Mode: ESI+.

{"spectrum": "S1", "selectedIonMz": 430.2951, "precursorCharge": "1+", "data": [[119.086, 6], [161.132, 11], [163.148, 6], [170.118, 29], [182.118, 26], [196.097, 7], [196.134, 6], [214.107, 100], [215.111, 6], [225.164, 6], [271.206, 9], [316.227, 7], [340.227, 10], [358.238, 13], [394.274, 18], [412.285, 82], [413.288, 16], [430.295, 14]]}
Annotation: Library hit: CCC(C)c1c(O)c(C(=O)C2C3C(C)CC(C)CC3C=CC2C2(C)OC2C)c(O)n1C; C26H39NO4; [M+H]+. It comes off at 6.2 min.
Peaks: 119.086 C9H11+; 161.132 C12H17+; 163.148 C12H19+; 170.118 C9H16NO2+; 182.118 C10H16NO2+; 196.097 C10H14NO3+; 196.134 C11H18NO2+; 214.107 C10H16NO4+; 225.164 C17H21+; 316.227 C20H30NO2+ (loss of C6H10O2); 340.227 C22H30NO2+ (loss of C4H10O2); 358.238 C22H32NO3+ (loss of C4H8O); 394.274 C26H36NO2+ (loss of 2 H2O); 412.285 C26H38NO3+ (loss of H2O); 430.295 C26H40NO4+ precursor

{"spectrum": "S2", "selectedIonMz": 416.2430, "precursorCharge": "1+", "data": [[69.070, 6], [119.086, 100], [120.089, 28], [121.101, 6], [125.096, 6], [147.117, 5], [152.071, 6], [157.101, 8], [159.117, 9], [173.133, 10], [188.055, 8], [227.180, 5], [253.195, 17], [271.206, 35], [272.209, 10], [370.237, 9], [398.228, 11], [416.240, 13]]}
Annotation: Ion formula C24H34NO5+; adduct and structure open. (p = 0.96). It comes off at 6.2 min.
Peaks: 69.070 C5H9+; 119.086 C9H11+; 121.101 C9H13+; 125.096 C8H13O+; 147.117 C11H15+; 152.071 C8H10NO2+; 157.101 C12H13+; 159.117 C12H15+; 173.133 C13H17+; 188.055 C7H10NO5+; 227.180 C17H23+ (loss of C7H11NO5); 253.195 C19H25+ (loss of C5H9NO5); 271.206 C19H27O+ (loss of C5H7NO4); 370.237 C23H32NO3+ (loss of CH2O2); 416.240 C24H34NO5+ precursor

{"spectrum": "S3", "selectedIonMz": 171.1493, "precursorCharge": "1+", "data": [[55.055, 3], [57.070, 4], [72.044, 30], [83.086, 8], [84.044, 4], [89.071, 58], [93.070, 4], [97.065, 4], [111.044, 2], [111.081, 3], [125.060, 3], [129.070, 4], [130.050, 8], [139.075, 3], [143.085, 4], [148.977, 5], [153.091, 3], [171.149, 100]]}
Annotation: Ion C9H19N2O+, likely [M+H]+ of C9H18N2O; structure open. (p = 0.92). It comes off at 6.2 min.
Peaks: 55.055 C4H7+ (loss of C5H12N2O); 57.070 C4H9+ (loss of C5H10N2O); 72.044 C3H6NO+ (loss of C6H13N); 83.086 C6H11+ (loss of C3H8N2O); 84.044 C4H6NO+ (loss of C5H13N); 89.071 C3H9N2O+ (loss of C6H10); 93.070 C7H9+ (loss of C2H10N2O); 97.065 C6H9O+ (loss of C3H10N2); 111.081 C7H11O+ (loss of C2H8N2); 171.149 C9H19N2O+ precursor
Structure candidates for C9H18N2O [M+H]+, most likely first: 3-Cyclohexyl-1,1-dimethylurea, CN(C)C(=O)NC1CCCCC1: 0.14; not listed: 0.86

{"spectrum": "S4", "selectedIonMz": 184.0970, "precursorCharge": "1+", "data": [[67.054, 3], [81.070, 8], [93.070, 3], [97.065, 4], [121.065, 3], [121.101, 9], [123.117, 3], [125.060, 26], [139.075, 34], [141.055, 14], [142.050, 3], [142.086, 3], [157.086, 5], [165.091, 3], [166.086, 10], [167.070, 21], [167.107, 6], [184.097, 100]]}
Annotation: Ion C9H14NO3+, likely [M+H]+ of C9H13NO3; structure open. (p = 0.93). It comes off at 6.3 min.
Peaks: 67.054 C5H7+ (loss of C4H7NO3); 81.070 C6H9+ (loss of C3H5NO3); 93.070 C7H9+ (loss of C2H5NO3); 97.065 C6H9O+ (loss of C3H5NO2); 121.065 C8H9O+ (loss of CH5NO2); 125.060 C7H9O2+ (loss of C2H5NO); 139.075 C8H11O2+ (loss of CH3NO); 141.055 C7H9O3+ (loss of C2H5N); 142.050 C6H8NO3+ (loss of C3H6); 142.086 C7H12NO2+ (loss of C2H2O); 157.086 C8H13O3+ (loss of HCN); 166.086 C9H12NO2+ (loss of H2O); 167.070 C9H11O3+ (loss of NH3); 184.097 C9H14NO3+ precursor
Structure candidates for C9H13NO3 [M+H]+, most likely first: 3-Aipta, CC(=O)C1=C(O)C(C(C)C)NC1=O: 0.20; not listed: 0.80

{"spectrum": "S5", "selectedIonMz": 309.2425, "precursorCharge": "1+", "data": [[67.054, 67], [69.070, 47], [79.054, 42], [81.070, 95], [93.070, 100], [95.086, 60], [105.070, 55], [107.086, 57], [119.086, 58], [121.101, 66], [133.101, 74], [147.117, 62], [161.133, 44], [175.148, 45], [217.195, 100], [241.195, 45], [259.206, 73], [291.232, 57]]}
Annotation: Ion formula C19H33O3+; adduct and structure open. (p = 1.00). It comes off at 6.3 min.
Peaks: 67.054 C5H7+; 69.070 C5H9+; 79.054 C6H7+; 81.070 C6H9+; 93.070 C7H9+; 95.086 C7H11+; 105.070 C8H9+; 107.086 C8H11+; 119.086 C9H11+ (loss of C10H22O3); 121.101 C9H13+ (loss of C10H20O3); 133.101 C10H13+ (loss of C9H20O3); 147.117 C11H15+ (loss of C8H18O3); 161.133 C12H17+ (loss of C7H16O3); 175.148 C13H19+ (loss of C6H14O3); 217.195 C16H25+ (loss of C3H8O3); 241.195 C18H25+ (loss of CH8O3); 259.206 C18H27O+ (loss of CH6O2); 291.232 C19H31O2+ (loss of H2O)

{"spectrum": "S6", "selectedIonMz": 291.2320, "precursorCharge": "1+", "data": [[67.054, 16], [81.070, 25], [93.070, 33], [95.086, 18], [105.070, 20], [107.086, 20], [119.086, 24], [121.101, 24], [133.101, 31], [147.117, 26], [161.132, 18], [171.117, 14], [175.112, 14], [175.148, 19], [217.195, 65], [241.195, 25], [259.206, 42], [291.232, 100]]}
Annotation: Ion formula C19H31O2+; adduct and structure open. (p = 1.00). It comes off at 6.3 min.
Peaks: 67.054 C5H7+; 81.070 C6H9+; 93.070 C7H9+ (loss of C12H22O2); 95.086 C7H11+ (loss of C12H20O2); 105.070 C8H9+ (loss of C11H22O2); 107.086 C8H11+ (loss of C11H20O2); 119.086 C9H11+ (loss of C10H20O2); 121.101 C9H13+ (loss of C10H18O2); 133.101 C10H13+ (loss of C9H18O2); 147.117 C11H15+ (loss of C8H16O2); 161.132 C12H17+ (loss of C7H14O2); 175.112 C12H15O+ (loss of C7H16O); 175.148 C13H19+ (loss of C6H12O2); 217.195 C16H25+ (loss of C3H6O2); 241.195 C18H25+ (loss of CH6O2); 259.206 C18H27O+ (loss of CH4O); 291.232 C19H31O2+ precursor

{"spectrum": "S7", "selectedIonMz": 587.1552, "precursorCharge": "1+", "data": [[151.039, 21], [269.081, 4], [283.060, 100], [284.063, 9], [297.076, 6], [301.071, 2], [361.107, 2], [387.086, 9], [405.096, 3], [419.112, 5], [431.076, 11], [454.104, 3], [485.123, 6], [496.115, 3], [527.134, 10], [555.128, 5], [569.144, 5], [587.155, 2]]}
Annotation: Ion C32H27O11+, likely [M+H]+ of C32H26O11; structure open. (p = 0.96). It comes off at 6.3 min.
Peaks: 151.039 C8H7O3+; 269.081 C16H13O4+; 283.060 C16H11O5+; 297.076 C17H13O5+; 387.086 C23H15O6+; 419.112 C24H19O7+ (loss of C8H8O4); 431.076 C24H15O8+ (loss of C8H12O3); 485.123 C28H21O8+ (loss of C4H6O3); 527.134 C30H23O9+ (loss of C2H4O2); 555.128 C31H23O10+ (loss of CH4O); 569.144 C32H25O10+ (loss of H2O); 587.155 C32H27O11+ precursor
Structure candidates for C32H26O11 [M+H]+, most likely first: ascomlactone A, COc1cc(O)c2c(c1)C(O)C(c1cc(OC)cc3oc4cc(C)cc(O)c4c(=O)c13)OC(=O)c1c(O)cc(C)cc1O2: 0.30; COC(=O)c1c(O)cc(C)cc1Oc1c(O)cc(OC)cc1C1=C(c2c(O)cc(C)cc2O)c2c(O)cc(O)cc2C1=O (in silico): 0.09; not listed: 0.61

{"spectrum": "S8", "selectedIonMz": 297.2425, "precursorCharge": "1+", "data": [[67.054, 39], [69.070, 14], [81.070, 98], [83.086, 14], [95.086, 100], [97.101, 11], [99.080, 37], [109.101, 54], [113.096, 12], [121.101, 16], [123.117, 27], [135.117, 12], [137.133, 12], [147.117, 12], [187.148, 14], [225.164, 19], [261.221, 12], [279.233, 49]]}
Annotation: Ion formula C18H33O3+; adduct and structure open. (p = 1.00). It comes off at 6.3 min.
Peaks: 67.054 C5H7+; 69.070 C5H9+; 81.070 C6H9+; 83.086 C6H11+; 95.086 C7H11+; 97.101 C7H13+; 99.080 C6H11O+ (loss of C12H22O2); 109.101 C8H13+ (loss of C10H20O3); 113.096 C7H13O+ (loss of C11H20O2); 121.101 C9H13+ (loss of C9H20O3); 123.117 C9H15+ (loss of C9H18O3); 135.117 C10H15+ (loss of C8H18O3); 137.133 C10H17+ (loss of C8H16O3); 147.117 C11H15+ (loss of C7H18O3); 261.221 C18H29O+ (loss of 2 H2O); 279.233 C18H31O2+ (loss of H2O)

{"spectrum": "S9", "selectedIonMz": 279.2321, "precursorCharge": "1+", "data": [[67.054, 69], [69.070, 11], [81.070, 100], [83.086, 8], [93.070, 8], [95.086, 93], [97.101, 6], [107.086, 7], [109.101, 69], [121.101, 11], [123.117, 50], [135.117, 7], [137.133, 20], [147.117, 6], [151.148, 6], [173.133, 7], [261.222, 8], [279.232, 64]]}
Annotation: Ion formula C18H31O2+; adduct and structure open. Class: Fatty Acyls. (p = 1.00). It comes off at 6.3 min.
Peaks: 67.054 C5H7+; 69.070 C5H9+; 81.070 C6H9+ (loss of C12H22O2); 83.086 C6H11+ (loss of C12H20O2); 93.070 C7H9+ (loss of C11H22O2); 95.086 C7H11+ (loss of C11H20O2); 97.101 C7H13+ (loss of C11H18O2); 107.086 C8H11+ (loss of C10H20O2); 109.101 C8H13+ (loss of C10H18O2); 121.101 C9H13+ (loss of C9H18O2); 123.117 C9H15+ (loss of C9H16O2); 135.117 C10H15+ (loss of C8H16O2); 137.133 C10H17+ (loss of C8H14O2); 147.117 C11H15+ (loss of C7H16O2); 151.148 C11H19+ (loss of C7H12O2); 261.222 C18H29O+ (loss of H2O); 279.232 C18H31O2+ precursor

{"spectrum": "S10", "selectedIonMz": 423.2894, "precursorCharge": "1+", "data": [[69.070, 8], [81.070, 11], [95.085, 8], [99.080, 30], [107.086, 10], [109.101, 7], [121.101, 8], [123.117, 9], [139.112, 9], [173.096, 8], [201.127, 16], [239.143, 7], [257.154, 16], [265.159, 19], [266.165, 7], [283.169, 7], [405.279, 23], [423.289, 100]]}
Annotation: Ion formula C28H39O3+; adduct and structure open. (p = 0.98). It comes off at 6.4 min.
Peaks: 69.070 C5H9+; 81.070 C6H9+; 95.085 C7H11+; 99.080 C6H11O+; 107.086 C8H11+; 109.101 C8H13+; 121.101 C9H13+; 123.117 C9H15+; 139.112 C9H15O+; 173.096 C12H13O+; 201.127 C14H17O+; 239.143 C17H19O+ (loss of C11H20O2); 257.154 C17H21O2+ (loss of C11H18O); 265.159 C19H21O+ (loss of C9H18O2); 283.169 C19H23O2+ (loss of C9H16O); 405.279 C28H37O2+ (loss of H2O); 423.289 C28H39O3+ precursor

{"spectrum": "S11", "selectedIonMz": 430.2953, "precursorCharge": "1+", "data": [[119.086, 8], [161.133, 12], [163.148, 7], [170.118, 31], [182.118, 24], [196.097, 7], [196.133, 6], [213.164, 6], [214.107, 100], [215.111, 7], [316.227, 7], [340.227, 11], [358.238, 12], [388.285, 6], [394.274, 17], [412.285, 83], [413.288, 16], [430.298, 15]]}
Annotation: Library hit: Oc1c(C(=O)C2C3C(C)CC(C)CC3C=CC2C2(C)OC2C)c(O)n(C)c1C(C)CC; C26H39NO4; [M+H]+. Stereochemistry is not determined. It comes off at 6.4 min.
Peaks: 119.086 C9H11+; 161.133 C12H17+; 163.148 C12H19+; 170.118 C9H16NO2+; 182.118 C10H16NO2+; 196.097 C10H14NO3+; 196.133 C11H18NO2+; 213.164 C16H21+; 214.107 C10H16NO4+; 316.227 C20H30NO2+ (loss of C6H10O2); 340.227 C22H30NO2+ (loss of C4H10O2); 358.238 C22H32NO3+ (loss of C4H8O); 388.285 C24H38NO3+ (loss of C2H2O); 394.274 C26H36NO2+ (loss of 2 H2O); 412.285 C26H38NO3+ (loss of H2O); 430.298 C26H40NO4+ precursor

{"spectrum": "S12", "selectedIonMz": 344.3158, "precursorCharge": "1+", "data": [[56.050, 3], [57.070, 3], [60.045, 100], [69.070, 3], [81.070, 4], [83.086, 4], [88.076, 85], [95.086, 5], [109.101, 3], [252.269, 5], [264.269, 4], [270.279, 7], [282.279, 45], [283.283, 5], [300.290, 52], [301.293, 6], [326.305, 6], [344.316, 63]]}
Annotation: Ion C20H42NO3+, likely [M+H]+ of C20H41NO3; structure open. (p = 0.70). It comes off at 6.4 min.
Peaks: 60.045 C2H6NO+; 88.076 C4H10NO+; 95.086 C7H11+; 252.269 C17H34N+ (loss of C3H8O3); 264.269 C18H34N+ (loss of C2H8O3); 270.279 C17H36NO+ (loss of C3H6O2); 282.279 C18H36NO+ (loss of C2H6O2); 300.290 C18H38NO2+ (loss of C2H4O); 326.305 C20H40NO2+ (loss of H2O); 344.316 C20H42NO3+ precursor
Structure candidates for C20H41NO3 [M+H]+, most likely first: 4-(hydroxymethyl)-2-methyl-6-tetradecyl-1,3-oxazinan-5-ol, CCCCCCCCCCCCCCC1OC(C)NC(CO)C1O: 0.39; not listed: 0.61

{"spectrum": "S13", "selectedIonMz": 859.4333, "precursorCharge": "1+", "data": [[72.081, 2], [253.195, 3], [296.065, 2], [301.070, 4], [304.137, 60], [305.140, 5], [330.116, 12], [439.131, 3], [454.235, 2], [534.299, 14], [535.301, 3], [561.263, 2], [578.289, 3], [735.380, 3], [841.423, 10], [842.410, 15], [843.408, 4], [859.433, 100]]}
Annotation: Unassigned. It comes off at 6.4 min.

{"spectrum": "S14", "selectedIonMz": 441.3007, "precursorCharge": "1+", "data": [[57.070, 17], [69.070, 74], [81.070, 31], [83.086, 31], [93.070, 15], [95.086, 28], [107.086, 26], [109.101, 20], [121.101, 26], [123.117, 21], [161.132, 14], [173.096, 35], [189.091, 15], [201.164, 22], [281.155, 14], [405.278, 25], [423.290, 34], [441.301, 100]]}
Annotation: Ion formula C28H41O4+; adduct and structure open. (p = 0.99). It comes off at 6.4 min.
Peaks: 57.070 C4H9+; 69.070 C5H9+; 81.070 C6H9+; 83.086 C6H11+; 93.070 C7H9+; 95.086 C7H11+; 107.086 C8H11+; 109.101 C8H13+; 121.101 C9H13+; 123.117 C9H15+; 161.132 C12H17+; 173.096 C12H13O+; 189.091 C12H13O2+; 201.164 C15H21+; 405.278 C28H37O2+ (loss of 2 H2O); 423.290 C28H39O3+ (loss of H2O); 441.301 C28H41O4+ precursor

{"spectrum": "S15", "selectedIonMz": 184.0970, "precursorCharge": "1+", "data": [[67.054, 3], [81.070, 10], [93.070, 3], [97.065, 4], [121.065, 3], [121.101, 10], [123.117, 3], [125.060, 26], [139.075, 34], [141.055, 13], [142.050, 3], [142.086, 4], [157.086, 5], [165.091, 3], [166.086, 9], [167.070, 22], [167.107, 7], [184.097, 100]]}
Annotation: Ion C9H14NO3+, likely [M+H]+ of C9H13NO3; structure open. (p = 0.93). It comes off at 6.4 min.
Peaks: 67.054 C5H7+ (loss of C4H7NO3); 81.070 C6H9+ (loss of C3H5NO3); 93.070 C7H9+ (loss of C2H5NO3); 97.065 C6H9O+ (loss of C3H5NO2); 121.065 C8H9O+ (loss of CH5NO2); 125.060 C7H9O2+ (loss of C2H5NO); 139.075 C8H11O2+ (loss of CH3NO); 141.055 C7H9O3+ (loss of C2H5N); 142.050 C6H8NO3+ (loss of C3H6); 142.086 C7H12NO2+ (loss of C2H2O); 157.086 C8H13O3+ (loss of HCN); 166.086 C9H12NO2+ (loss of H2O); 167.070 C9H11O3+ (loss of NH3); 184.097 C9H14NO3+ precursor
Structure candidates for C9H13NO3 [M+H]+, most likely first: 3-Aipta, CC(=O)C1=C(O)C(C(C)C)NC1=O: 0.20; not listed: 0.80

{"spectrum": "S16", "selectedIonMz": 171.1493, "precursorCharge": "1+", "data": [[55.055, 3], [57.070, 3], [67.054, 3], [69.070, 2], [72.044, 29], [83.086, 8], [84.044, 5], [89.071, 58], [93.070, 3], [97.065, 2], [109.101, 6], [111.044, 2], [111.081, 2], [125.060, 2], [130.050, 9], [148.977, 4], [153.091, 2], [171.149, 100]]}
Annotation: Ion C9H19N2O+, likely [M+H]+ of C9H18N2O; structure open. (p = 0.93). It comes off at 6.5 min.
Peaks: 55.055 C4H7+ (loss of C5H12N2O); 57.070 C4H9+ (loss of C5H10N2O); 67.054 C5H7+ (loss of C4H12N2O); 72.044 C3H6NO+ (loss of C6H13N); 83.086 C6H11+ (loss of C3H8N2O); 84.044 C4H6NO+ (loss of C5H13N); 89.071 C3H9N2O+ (loss of C6H10); 93.070 C7H9+ (loss of C2H10N2O); 109.101 C8H13+ (loss of CH6N2O); 171.149 C9H19N2O+ precursor
Structure candidates for C9H18N2O [M+H]+, most likely first: 3-Cyclohexyl-1,1-dimethylurea, CN(C)C(=O)NC1CCCCC1: 0.14; not listed: 0.86

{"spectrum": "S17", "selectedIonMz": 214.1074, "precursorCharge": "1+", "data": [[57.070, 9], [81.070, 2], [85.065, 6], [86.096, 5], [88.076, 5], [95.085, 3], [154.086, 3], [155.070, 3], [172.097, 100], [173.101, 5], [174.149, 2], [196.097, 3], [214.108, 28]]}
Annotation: Ion formula C10H16NO4+; adduct and structure open. (p = 1.00). It comes off at 6.5 min.
Peaks: 57.070 C4H9+ (loss of C6H7NO4); 85.065 C5H9O+ (loss of C5H7NO3); 86.096 C5H12N+ (loss of C5H4O4); 88.076 C4H10NO+ (loss of C6H6O3); 172.097 C8H14NO3+ (loss of C2H2O); 214.108 C10H16NO4+ precursor

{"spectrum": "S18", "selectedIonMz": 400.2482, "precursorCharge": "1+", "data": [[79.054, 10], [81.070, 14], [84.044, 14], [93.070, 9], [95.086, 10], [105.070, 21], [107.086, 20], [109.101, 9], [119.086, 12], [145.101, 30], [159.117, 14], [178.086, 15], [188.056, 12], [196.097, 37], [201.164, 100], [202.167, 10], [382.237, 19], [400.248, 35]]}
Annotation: C24H33NO4, [M+H]+: Altersetin or an isomer (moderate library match). CC=CC=CC1C=CC2CC(C)CCC2C1(C)C(O)=C1C(=O)C(C(C)O)N=C1O Ambiguous: CC=CC=CC1C=CC2CC(C)CCC2C1(C)C(=O)c1c(O)[nH]c(C(C)O)c1O fits too. It comes off at 6.6 min.
Peaks: 79.054 C6H7+; 81.070 C6H9+; 84.044 C4H6NO+; 93.070 C7H9+; 95.086 C7H11+; 105.070 C8H9+; 107.086 C8H11+; 109.101 C8H13+; 119.086 C9H11+; 145.101 C11H13+; 159.117 C12H15+; 178.086 C10H12NO2+; 196.097 C10H14NO3+; 201.164 C15H21+ (loss of C9H13NO4); 382.237 C24H32NO3+ (loss of H2O); 400.248 C24H34NO4+ precursor

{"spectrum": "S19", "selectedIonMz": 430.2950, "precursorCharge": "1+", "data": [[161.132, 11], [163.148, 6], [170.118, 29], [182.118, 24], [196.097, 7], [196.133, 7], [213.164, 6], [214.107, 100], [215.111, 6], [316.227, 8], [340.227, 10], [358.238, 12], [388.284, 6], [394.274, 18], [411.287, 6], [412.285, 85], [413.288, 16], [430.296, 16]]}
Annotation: Level 2: C26H39NO4 | [M+H]+ | CCC(C)c1c(O)c(C(=O)C2C3C(C)CC(C)CC3C=CC2C2(C)OC2C)c(O)n1C. It comes off at 6.6 min.
Peaks: 161.132 C12H17+; 163.148 C12H19+; 170.118 C9H16NO2+; 182.118 C10H16NO2+; 196.097 C10H14NO3+; 196.133 C11H18NO2+; 213.164 C16H21+; 214.107 C10H16NO4+; 316.227 C20H30NO2+ (loss of C6H10O2); 340.227 C22H30NO2+ (loss of C4H10O2); 358.238 C22H32NO3+ (loss of C4H8O); 388.284 C24H38NO3+ (loss of C2H2O); 394.274 C26H36NO2+ (loss of 2 H2O); 412.285 C26H38NO3+ (loss of H2O); 430.296 C26H40NO4+ precursor

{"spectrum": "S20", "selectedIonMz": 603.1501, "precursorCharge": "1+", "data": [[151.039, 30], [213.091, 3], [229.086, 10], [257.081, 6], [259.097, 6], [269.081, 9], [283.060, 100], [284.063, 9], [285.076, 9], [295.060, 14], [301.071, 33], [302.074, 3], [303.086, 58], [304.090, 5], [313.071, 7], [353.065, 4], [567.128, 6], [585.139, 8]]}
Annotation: Ion formula C32H27O12+; adduct and structure open. (p = 0.98). It comes off at 6.6 min.
Peaks: 151.039 C8H7O3+; 229.086 C14H13O3+; 257.081 C15H13O4+; 259.097 C15H15O4+; 269.081 C16H13O4+; 283.060 C16H11O5+; 285.076 C16H13O5+; 295.060 C17H11O5+; 301.071 C16H13O6+; 303.086 C16H15O6+; 313.071 C17H13O6+; 353.065 C19H13O7+; 567.128 C32H23O10+ (loss of 2 H2O); 585.139 C32H25O11+ (loss of H2O)

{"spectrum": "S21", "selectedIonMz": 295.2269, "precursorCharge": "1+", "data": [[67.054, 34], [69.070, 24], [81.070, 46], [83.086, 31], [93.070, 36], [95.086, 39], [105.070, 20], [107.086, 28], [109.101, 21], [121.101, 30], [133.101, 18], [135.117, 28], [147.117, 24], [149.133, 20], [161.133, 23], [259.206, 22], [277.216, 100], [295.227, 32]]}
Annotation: Ion formula C18H31O3+; adduct and structure open. (p = 1.00). It comes off at 6.6 min.
Peaks: 67.054 C5H7+; 69.070 C5H9+; 81.070 C6H9+; 83.086 C6H11+; 93.070 C7H9+; 95.086 C7H11+; 105.070 C8H9+ (loss of C10H22O3); 107.086 C8H11+ (loss of C10H20O3); 109.101 C8H13+ (loss of C10H18O3); 121.101 C9H13+ (loss of C9H18O3); 133.101 C10H13+ (loss of C8H18O3); 135.117 C10H15+ (loss of C8H16O3); 147.117 C11H15+ (loss of C7H16O3); 149.133 C11H17+ (loss of C7H14O3); 161.133 C12H17+ (loss of C6H14O3); 259.206 C18H27O+ (loss of 2 H2O); 277.216 C18H29O2+ (loss of H2O); 295.227 C18H31O3+ precursor

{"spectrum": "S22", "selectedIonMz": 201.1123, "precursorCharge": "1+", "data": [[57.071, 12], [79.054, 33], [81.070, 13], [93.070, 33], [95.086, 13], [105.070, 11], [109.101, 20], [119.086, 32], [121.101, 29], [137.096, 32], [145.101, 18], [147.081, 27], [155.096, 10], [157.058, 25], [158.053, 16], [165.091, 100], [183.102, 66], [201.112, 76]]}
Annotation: Ion formula C10H17O4+; adduct and structure open. (p = 1.00). It comes off at 6.6 min.
Peaks: 79.054 C6H7+ (loss of C4H10O4); 81.070 C6H9+ (loss of C4H8O4); 93.070 C7H9+ (loss of C3H8O4); 95.086 C7H11+ (loss of C3H6O4); 105.070 C8H9+ (loss of C2H8O4); 109.101 C8H13+ (loss of C2H4O4); 119.086 C9H11+ (loss of CH6O4); 121.101 C9H13+ (loss of CH4O4); 137.096 C9H13O+ (loss of CH2O2 + H2O); 147.081 C10H11O+ (loss of 3 H2O); 165.091 C10H13O2+ (loss of 2 H2O); 183.102 C10H15O3+ (loss of H2O); 201.112 C10H17O4+ precursor

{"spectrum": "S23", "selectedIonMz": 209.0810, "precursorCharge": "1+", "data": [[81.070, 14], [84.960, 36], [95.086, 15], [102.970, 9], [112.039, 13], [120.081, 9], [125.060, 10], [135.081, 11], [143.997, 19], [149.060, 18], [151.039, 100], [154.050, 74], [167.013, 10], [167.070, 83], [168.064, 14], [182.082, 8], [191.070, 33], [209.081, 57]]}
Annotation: Ion C11H13O4+, likely [M+H]+ of C11H12O4; structure open. (p = 0.94). It comes off at 6.6 min.
Peaks: 81.070 C6H9+ (loss of C5H4O4); 95.086 C7H11+ (loss of C4H2O4); 125.060 C7H9O2+ (loss of C4H4O2); 135.081 C9H11O+ (loss of C2H2O3); 149.060 C9H9O2+ (loss of C2H4O2); 151.039 C8H7O3+ (loss of C3H6O); 167.070 C9H11O3+ (loss of C2H2O); 191.070 C11H11O3+ (loss of H2O); 209.081 C11H13O4+ precursor
Structure candidates for C11H12O4 [M+H]+, most likely first: Cc1cc(O)cc2c1C(=O)CC(C)(O)O2 (in silico): 0.06; 1-(2,4-dihydroxy-6-methylphenyl)butane-1,3-dione, CC(=O)CC(=O)c1c(C)cc(O)cc1O: 0.05; 2,5-dihydroxy-2,8-dimethyl-3H-chromen-4-one, Cc1ccc(O)c2c1OC(C)(O)CC2=O: 0.04; not listed: 0.85

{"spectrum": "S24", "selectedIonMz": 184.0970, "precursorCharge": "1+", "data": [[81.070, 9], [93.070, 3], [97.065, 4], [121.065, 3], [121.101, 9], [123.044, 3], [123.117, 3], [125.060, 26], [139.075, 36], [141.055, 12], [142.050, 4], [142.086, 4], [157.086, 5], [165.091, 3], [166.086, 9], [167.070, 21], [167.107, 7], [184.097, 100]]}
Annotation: Ion C9H14NO3+, likely [M+H]+ of C9H13NO3; structure open. (p = 0.93). It comes off at 6.6 min.
Peaks: 81.070 C6H9+ (loss of C3H5NO3); 93.070 C7H9+ (loss of C2H5NO3); 97.065 C6H9O+ (loss of C3H5NO2); 121.065 C8H9O+ (loss of CH5NO2); 123.044 C7H7O2+ (loss of C2H7NO); 125.060 C7H9O2+ (loss of C2H5NO); 139.075 C8H11O2+ (loss of CH3NO); 141.055 C7H9O3+ (loss of C2H5N); 142.050 C6H8NO3+ (loss of C3H6); 142.086 C7H12NO2+ (loss of C2H2O); 157.086 C8H13O3+ (loss of HCN); 166.086 C9H12NO2+ (loss of H2O); 167.070 C9H11O3+ (loss of NH3); 184.097 C9H14NO3+ precursor
Structure candidates for C9H13NO3 [M+H]+, most likely first: 3-Aipta, CC(=O)C1=C(O)C(C(C)C)NC1=O: 0.20; not listed: 0.80

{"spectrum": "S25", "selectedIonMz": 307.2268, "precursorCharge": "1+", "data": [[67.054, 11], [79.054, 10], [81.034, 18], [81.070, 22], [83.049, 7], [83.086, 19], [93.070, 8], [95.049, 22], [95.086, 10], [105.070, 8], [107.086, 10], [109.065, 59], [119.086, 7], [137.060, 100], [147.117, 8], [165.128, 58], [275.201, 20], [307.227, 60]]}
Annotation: Ion formula C19H31O3+; adduct and structure open. (p = 1.00). It comes off at 6.6 min.
Peaks: 67.054 C5H7+; 79.054 C6H7+; 81.034 C5H5O+; 81.070 C6H9+; 83.049 C5H7O+; 83.086 C6H11+; 93.070 C7H9+; 95.049 C6H7O+; 95.086 C7H11+; 105.070 C8H9+; 107.086 C8H11+; 109.065 C7H9O+ (loss of C12H22O2); 119.086 C9H11+ (loss of C10H20O3); 137.060 C8H9O2+ (loss of C11H22O); 147.117 C11H15+ (loss of C8H16O3); 165.128 C11H17O+ (loss of C8H14O2); 275.201 C18H27O2+ (loss of CH4O); 307.227 C19H31O3+ precursor

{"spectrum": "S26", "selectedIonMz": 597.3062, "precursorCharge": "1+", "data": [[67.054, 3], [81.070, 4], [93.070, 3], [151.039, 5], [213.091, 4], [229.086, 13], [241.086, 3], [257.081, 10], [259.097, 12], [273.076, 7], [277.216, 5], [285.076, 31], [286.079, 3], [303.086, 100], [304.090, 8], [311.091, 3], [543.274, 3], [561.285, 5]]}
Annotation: Ion formula C34H45O9+; adduct and structure open. (p = 0.95). It comes off at 6.6 min.
Peaks: 151.039 C8H7O3+; 213.091 C14H13O2+; 229.086 C14H13O3+; 257.081 C15H13O4+; 259.097 C15H15O4+; 273.076 C15H13O5+; 277.216 C18H29O2+; 285.076 C16H13O5+; 303.086 C16H15O6+; 561.285 C34H41O7+ (loss of 2 H2O)

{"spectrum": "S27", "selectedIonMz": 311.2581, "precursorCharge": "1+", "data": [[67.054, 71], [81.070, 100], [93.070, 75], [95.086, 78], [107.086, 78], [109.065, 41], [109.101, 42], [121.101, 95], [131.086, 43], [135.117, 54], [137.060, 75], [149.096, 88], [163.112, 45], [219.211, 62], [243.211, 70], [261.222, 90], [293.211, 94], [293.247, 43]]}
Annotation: Ion formula C19H35O3+; adduct and structure open. (p = 1.00). It comes off at 6.6 min.
Peaks: 67.054 C5H7+; 81.070 C6H9+; 93.070 C7H9+; 95.086 C7H11+; 107.086 C8H11+; 109.065 C7H9O+; 109.101 C8H13+; 121.101 C9H13+ (loss of C10H22O3); 131.086 C10H11+ (loss of C9H24O3); 135.117 C10H15+ (loss of C9H20O3); 137.060 C8H9O2+ (loss of C11H26O); 149.096 C10H13O+ (loss of C9H22O2); 163.112 C11H15O+ (loss of C8H20O2); 219.211 C16H27+ (loss of C3H8O3); 243.211 C18H27+ (loss of CH8O3); 261.222 C18H29O+ (loss of CH6O2); 293.247 C19H33O2+ (loss of H2O)

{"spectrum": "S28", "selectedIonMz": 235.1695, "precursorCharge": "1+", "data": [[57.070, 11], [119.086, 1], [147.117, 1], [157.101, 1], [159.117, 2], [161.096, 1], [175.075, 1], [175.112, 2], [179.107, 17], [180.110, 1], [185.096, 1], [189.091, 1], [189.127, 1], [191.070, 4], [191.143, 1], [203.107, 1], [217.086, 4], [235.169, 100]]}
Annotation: Ion C15H23O2+, likely [M+H]+ of C15H22O2; structure open. (p = 0.95). It comes off at 6.7 min.
Peaks: 57.070 C4H9+ (loss of C11H14O2); 119.086 C9H11+ (loss of C6H12O2); 147.117 C11H15+ (loss of C4H8O2); 157.101 C12H13+ (loss of C3H10O2); 159.117 C12H15+ (loss of C3H8O2); 161.096 C11H13O+ (loss of C4H10O); 175.112 C12H15O+ (loss of C3H8O); 179.107 C11H15O2+ (loss of C4H8); 189.127 C13H17O+ (loss of C2H6O); 191.143 C13H19O+ (loss of C2H4O); 235.169 C15H23O2+ precursor
Structure candidates for C15H22O2 [M+H]+, most likely first: 3,5-Ditert-butyl-4-hydroxybenzaldehyde, CC(C)(C)c1cc(C=O)cc(C(C)(C)C)c1O: 0.38; 3,5-Di-tert-butylsalicylaldehyde, CC(C)(C)c1cc(C=O)c(O)c(C(C)(C)C)c1: 0.19; 3,5-Di-tert-butylbenzoic acid, CC(C)(C)c1cc(C(=O)O)cc(C(C)(C)C)c1: 0.04; not listed: 0.39

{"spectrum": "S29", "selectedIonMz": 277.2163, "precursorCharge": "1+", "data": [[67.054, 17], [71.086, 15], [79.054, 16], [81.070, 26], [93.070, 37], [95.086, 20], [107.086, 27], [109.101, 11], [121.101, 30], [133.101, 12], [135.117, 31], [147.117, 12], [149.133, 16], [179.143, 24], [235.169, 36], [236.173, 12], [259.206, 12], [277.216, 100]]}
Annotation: Ion formula C18H29O2+; adduct and structure open. (p = 1.00). It comes off at 6.7 min.
Peaks: 67.054 C5H7+; 71.086 C5H11+; 79.054 C6H7+ (loss of C12H22O2); 81.070 C6H9+ (loss of C12H20O2); 93.070 C7H9+ (loss of C11H20O2); 95.086 C7H11+ (loss of C11H18O2); 107.086 C8H11+ (loss of C10H18O2); 109.101 C8H13+ (loss of C10H16O2); 121.101 C9H13+ (loss of C9H16O2); 133.101 C10H13+ (loss of C8H16O2); 135.117 C10H15+ (loss of C8H14O2); 147.117 C11H15+ (loss of C7H14O2); 149.133 C11H17+ (loss of C7H12O2); 179.143 C12H19O+ (loss of C6H10O); 235.169 C15H23O2+ (loss of C3H6); 259.206 C18H27O+ (loss of H2O); 277.216 C18H29O2+ precursor

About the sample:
Organism: Alternaria
Acquired on: Q Exactive
Extract: ethyl acetate
Method: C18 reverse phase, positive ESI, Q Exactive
Time: 3 weeks
Material: fungal culture extract
Dataset: Chemical and Genetic Fungal Diversity
Tags: LCMS, ALTERNARIA
